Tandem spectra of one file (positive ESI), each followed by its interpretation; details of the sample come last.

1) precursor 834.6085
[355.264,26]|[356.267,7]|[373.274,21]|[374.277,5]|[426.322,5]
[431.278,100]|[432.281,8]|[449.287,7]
Composition C48H84NO10+; not identified further. Likely class: Steroids and steroid derivatives. Estimated probability 0.97. RT 295 s.
Peaks:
  355.264 C24H35O2+
  373.274 C24H37O3+
  426.322 C24H44NO5+
  431.278 C26H39O5+

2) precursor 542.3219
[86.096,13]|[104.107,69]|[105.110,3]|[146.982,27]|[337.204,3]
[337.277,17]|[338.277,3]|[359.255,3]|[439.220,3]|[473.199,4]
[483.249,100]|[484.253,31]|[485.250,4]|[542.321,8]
Ion C26H50NNaO7P+, likely [M+Na]+ of C26H50NO7P; structure open. Likely class: Glycerophospholipids. Estimated probability 0.99. RT 362 s.
Peaks:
  86.096 C5H12N+
  104.107 C5H14NO+
  146.982 C2H5NaO4P+
  337.277 C24H35N+•
  483.249 C23H41NaO7P+ loss of C3H9N
  542.321 C26H50NNaO7P+ (precursor)

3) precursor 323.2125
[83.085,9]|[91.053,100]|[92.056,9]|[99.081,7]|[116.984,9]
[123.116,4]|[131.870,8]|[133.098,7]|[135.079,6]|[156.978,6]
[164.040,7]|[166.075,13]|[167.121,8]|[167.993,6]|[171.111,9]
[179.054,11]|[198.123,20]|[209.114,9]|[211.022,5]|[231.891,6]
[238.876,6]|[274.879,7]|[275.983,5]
Ion C21H27N2O+, likely [M+H]+ of C21H26N2O; structure open. Estimated probability 0.95. RT 382 s.
Peaks:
  83.085 C6H11+
  91.053 C7H7+
  99.081 C6H11O+
  123.116 C9H15+
Ranked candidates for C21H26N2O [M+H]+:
  3-Cyclohexyl-1,1-dibenzylurea, O=C(NC1CCCCC1)N(Cc1ccccc1)Cc1ccccc1, p=31%
  CCC(=O)N(c1ccccc1)C1CCN(Cc2ccccc2)CC1, p=3%
  something else, p=66%

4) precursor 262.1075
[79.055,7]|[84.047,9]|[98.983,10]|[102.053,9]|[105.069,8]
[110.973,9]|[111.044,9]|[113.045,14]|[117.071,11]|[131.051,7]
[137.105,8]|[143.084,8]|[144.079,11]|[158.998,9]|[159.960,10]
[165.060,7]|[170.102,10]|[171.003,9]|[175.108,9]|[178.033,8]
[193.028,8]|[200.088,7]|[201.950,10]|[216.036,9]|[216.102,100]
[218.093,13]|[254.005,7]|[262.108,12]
Composition C14H16NO4+; not identified further. Estimated probability 0.96. RT 168 s.
Peaks:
  79.055 C6H7+ loss of C8H9NO4
  105.069 C8H9+ loss of C6H7NO4
  111.044 C6H7O2+ loss of C8H9NO2
  117.071 C9H9+ loss of C5H7NO4
  216.102 C13H14NO2+ loss of CH2O2
  218.093 C13H14O3+•
  262.108 C14H16NO4+ (precursor)

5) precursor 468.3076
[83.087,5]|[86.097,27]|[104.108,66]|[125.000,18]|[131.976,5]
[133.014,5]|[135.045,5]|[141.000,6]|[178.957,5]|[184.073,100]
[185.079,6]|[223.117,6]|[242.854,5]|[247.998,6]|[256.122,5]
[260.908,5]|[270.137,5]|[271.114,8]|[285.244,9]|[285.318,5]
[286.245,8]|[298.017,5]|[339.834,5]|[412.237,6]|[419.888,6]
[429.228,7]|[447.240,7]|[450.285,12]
Lipid: LPC 14:0 (C22H46NO7P, [M+H]+). RT 331 s.
Peaks:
  86.097 C5H12N+
  104.108 C5H14NO+
  125.000 C2H6O4P+
  184.073 C5H15NO4P+

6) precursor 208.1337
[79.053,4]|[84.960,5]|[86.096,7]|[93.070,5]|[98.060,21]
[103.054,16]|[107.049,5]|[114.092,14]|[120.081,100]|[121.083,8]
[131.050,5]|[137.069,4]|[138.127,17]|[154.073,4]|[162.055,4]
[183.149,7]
Composition C12H18NO2+; not identified further. Likely class: Carboxylic acids and derivatives. Estimated probability 1.00. RT 162 s.
Peaks:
  86.096 C5H12N+ loss of C7H6O2
  93.070 C7H9+ loss of C5H9NO2
  98.060 C5H8NO+ loss of C7H10O
  103.054 C8H7+ loss of C4H11NO2
  107.049 C7H7O+ loss of C5H11NO
  114.092 C6H12NO+ loss of C6H6O
  120.081 C8H10N+ loss of C4H8O2
  131.050 C9H7O+ loss of C3H11NO
  138.127 C9H16N+ loss of C3H2O2

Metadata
MS platform: maXis
Method: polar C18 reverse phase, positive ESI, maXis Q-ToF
Extract: methanol
Run type: medium control
Time: 72 h anaerobic incubation
Title: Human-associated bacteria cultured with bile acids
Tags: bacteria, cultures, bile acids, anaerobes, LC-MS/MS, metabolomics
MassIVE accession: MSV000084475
